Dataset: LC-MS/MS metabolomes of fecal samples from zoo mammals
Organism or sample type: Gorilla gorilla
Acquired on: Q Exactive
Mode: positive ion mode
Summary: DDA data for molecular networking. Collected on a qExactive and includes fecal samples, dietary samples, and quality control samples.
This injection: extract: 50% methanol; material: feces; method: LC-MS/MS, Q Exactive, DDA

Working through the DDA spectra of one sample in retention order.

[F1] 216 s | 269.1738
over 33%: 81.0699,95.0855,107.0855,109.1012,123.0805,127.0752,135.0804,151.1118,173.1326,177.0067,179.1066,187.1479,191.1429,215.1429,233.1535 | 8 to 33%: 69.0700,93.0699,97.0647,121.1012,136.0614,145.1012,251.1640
Likely formula C15H24O4 ([M+H]+, ion C15H25O4+). Confidence 0.84.
Possible structures for C15H24O4 [M+H]+ (probability): Deoxydihydro-artemisinin, CC1CCC2C(C)C(O)OC3OC4(C)CCC1C32O4 0.10; CC1CCC2C(C)COC3OC4(C)CCC1C32OO4 0.03; not listed 0.87
Annotated peaks: 69.0700 C5H9+; 81.0699 C6H9+; 93.0699 C7H9+; 95.0855 C7H11+; 97.0647 C6H9O+; 107.0855 C8H11+; 109.1012 C8H13+; 121.1012 C9H13+; 123.0805 C8H11O+; 127.0752 C7H11O2+; 135.0804 C9H11O+; 145.1012 C11H13+; 151.1118 C10H15O+; 173.1326 C13H17+ (loss of C2H8O4); 179.1066 C11H15O2+ (loss of C4H10O2); 187.1479 C14H19+ (loss of CH6O4); 191.1429 C13H19O+ (loss of C2H6O3); 215.1429 C15H19O+ (loss of 3 H2O); 233.1535 C15H21O2+ (loss of 2 H2O); 251.1640 C15H23O3+ (loss of H2O)

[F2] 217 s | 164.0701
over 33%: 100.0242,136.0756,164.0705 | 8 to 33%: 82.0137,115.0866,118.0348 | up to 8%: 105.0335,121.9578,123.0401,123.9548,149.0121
The ion is C9H10NO2+. This ion alone may not settle the call. Confidence 0.98.
Annotated peaks: 105.0335 C7H5O+ (loss of C2H5NO); 136.0756 C8H10NO+ (loss of CO); 164.0705 precursor

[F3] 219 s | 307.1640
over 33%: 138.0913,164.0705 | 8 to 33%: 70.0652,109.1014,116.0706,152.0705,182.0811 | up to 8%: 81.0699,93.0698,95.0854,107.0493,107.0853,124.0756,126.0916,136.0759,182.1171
Ion formula probably C16H23N2O4+. Confidence 0.72.
Annotated peaks: 70.0652 C4H8N+; 81.0699 C6H9+; 93.0698 C7H9+; 95.0854 C7H11+; 107.0493 C7H7O+; 107.0853 C8H11+; 109.1014 C8H13+; 116.0706 C5H10NO2+; 124.0756 C7H10NO+; 126.0916 C7H12NO+; 136.0759 C8H10NO+; 138.0913 C8H12NO+; 152.0705 C8H10NO2+; 164.0705 C9H10NO2+; 182.0811 C9H12NO3+; 182.1171 C10H16NO2+

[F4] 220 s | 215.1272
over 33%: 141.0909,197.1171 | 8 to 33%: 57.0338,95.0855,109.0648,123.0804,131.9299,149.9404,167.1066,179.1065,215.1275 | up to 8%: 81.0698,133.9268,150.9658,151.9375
Likely formula C11H18O4 ([M+H]+, ion C11H19O4+). Confidence 0.90.
Annotated peaks: 57.0338 C3H5O+; 81.0698 C6H9+; 95.0855 C7H11+; 109.0648 C7H9O+; 123.0804 C8H11O+ (loss of C3H8O3); 141.0909 C8H13O2+ (loss of C3H6O2); 167.1066 C10H15O2+ (loss of CH4O2); 179.1065 C11H15O2+ (loss of 2 H2O); 197.1171 C11H17O3+ (loss of H2O); 215.1275 precursor

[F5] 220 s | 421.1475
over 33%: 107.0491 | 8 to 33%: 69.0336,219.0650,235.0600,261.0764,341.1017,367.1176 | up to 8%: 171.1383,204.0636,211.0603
Likely formula C21H24O9 ([M+H]+, ion C21H25O9+). Likely class: Linear 1,3-diarylpropanoids. Confidence 0.95.
Possible structures for C21H24O9 [M+H]+ (probability): CC1OC(c2c(O)cc(O)c(C(=O)CCc3ccc(O)cc3)c2O)C(O)C(O)C1O (in silico) 0.22; not listed 0.78
Annotated peaks: 69.0336 C4H5O+; 107.0491 C7H7O+; 171.1383 C10H19O2+; 211.0603 C10H11O5+; 219.0650 C12H11O4+; 235.0600 C12H11O5+; 261.0764 C14H13O5+; 341.1017 C19H17O6+ (loss of C2H8O3); 367.1176 C21H19O6+ (loss of 3 H2O)
